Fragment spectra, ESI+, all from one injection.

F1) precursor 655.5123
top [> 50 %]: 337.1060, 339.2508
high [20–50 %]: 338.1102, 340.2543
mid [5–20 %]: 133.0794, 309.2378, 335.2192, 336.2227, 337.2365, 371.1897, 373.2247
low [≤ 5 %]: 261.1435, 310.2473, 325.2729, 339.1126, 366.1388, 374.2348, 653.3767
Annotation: The ion is C36H72NaO8+. Estimated probability 0.98. Eluted at 4.0 min.

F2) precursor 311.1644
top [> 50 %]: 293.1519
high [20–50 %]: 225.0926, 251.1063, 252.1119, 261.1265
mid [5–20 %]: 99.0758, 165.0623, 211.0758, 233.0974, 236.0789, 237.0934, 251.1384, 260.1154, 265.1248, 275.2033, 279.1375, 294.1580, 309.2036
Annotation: The ion is C20H23O3+. Estimated probability 0.97. Eluted at 3.2 min.
Peaks: 293.1519 C20H21O2+ (loss of H2O) | 279.1375 C19H19O2+ (loss of CH4O) | 261.1265 C19H17O+ (loss of CH6O2) | 251.1063 C17H15O2+ (loss of C3H8O) | 233.0974 C17H13O+ (loss of C3H10O2) | 211.0758 C14H11O2+

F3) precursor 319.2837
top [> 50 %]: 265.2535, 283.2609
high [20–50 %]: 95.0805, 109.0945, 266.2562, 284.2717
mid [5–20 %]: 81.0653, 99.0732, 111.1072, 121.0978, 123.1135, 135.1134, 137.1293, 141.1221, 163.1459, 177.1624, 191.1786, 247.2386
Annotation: C18H39O4+; most likely C18H38O4 as [M+H]+. No structure assigned. Estimated probability 0.96. Eluted at 3.5 min.
Candidates for C18H38O4 [M+H]+, with the chance of each: octadecane-1,9,10,18-tetrol, OCCCCCCCCC(O)C(O)CCCCCCCCO, p=0.07 | octadecane-1,1,12,18-tetrol, OCCCCCCC(O)CCCCCCCCCCC(O)O, p=0.03 | OCCCCCCC(O)CCCCC(O)CCCCCCO (in silico), p=0.03 | other, p=0.87
Peaks: 283.2609 C18H35O2+ (loss of 2 H2O) | 265.2535 C18H33O+ (loss of 3 H2O) | 247.2386 C18H31+ (loss of H8O4) | 163.1459 C12H19+

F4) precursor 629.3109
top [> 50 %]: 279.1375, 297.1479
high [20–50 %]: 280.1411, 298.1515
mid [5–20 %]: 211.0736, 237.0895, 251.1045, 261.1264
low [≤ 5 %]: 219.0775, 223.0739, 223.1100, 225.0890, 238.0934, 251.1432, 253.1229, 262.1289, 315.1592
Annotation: The ion is C38H45O8+. Estimated probability 0.99. Eluted at 2.8 min.
Peaks: 315.1592 C19H23O4+ | 297.1479 C19H21O3+ | 279.1375 C19H19O2+ | 261.1264 C19H17O+ | 251.1045 C17H15O2+ | 237.0895 C16H13O2+ | 211.0736 C14H11O2+

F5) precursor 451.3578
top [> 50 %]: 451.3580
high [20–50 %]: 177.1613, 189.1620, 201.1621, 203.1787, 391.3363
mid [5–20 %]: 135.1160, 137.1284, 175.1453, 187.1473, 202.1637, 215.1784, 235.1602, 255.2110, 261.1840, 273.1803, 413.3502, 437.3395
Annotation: The ion is C31H47O2+. Estimated probability 0.95. Eluted at 5.7 min.
Candidates for C31H48O3 [M+H-H2O]+, with the chance of each: methyl betulonate, C=C(C)C1CCC2(C(=O)OC)CCC3(C)C(CCC4C5(C)CCC(=O)C(C)(C)C5CCC43C)C12, p=0.13 | COC(=O)C12CCC(C)(C)CC1C1=CCC3C4(C)CC=CC(C)(C)C4CCC3(C)C1(C)CC2O, p=0.03 | other, p=0.84
Peaks: 451.3580 precursor | 437.3395 C30H45O2+ (loss of CH2) | 391.3363 C29H43+ (loss of C2H4O2) | 261.1840 C17H25O2+ | 255.2110 C19H27+ | 215.1784 C16H23+ | 203.1787 C15H23+ | 201.1621 C15H21+ | 189.1620 C14H21+ | 187.1473 C14H19+ | 177.1613 C13H21+ | 135.1160 C10H15+

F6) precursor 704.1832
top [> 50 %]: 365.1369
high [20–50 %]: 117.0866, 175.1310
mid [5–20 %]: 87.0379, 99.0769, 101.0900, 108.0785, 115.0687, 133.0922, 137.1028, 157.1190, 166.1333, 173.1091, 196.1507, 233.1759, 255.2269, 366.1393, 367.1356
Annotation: Best formula C25H28F3N9O12 as [M+H]+; not identified further. Eluted at 7.1 min.
Peaks: 173.1091 C8H14FN2O+

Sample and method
Organism or sample type: Homo sapiens
Instrument: maXis
Study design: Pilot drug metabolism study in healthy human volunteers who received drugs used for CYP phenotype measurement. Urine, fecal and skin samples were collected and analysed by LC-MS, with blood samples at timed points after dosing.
Sample: material: skin; clinical group: healthy
Project: DrugMetabolism
MassIVE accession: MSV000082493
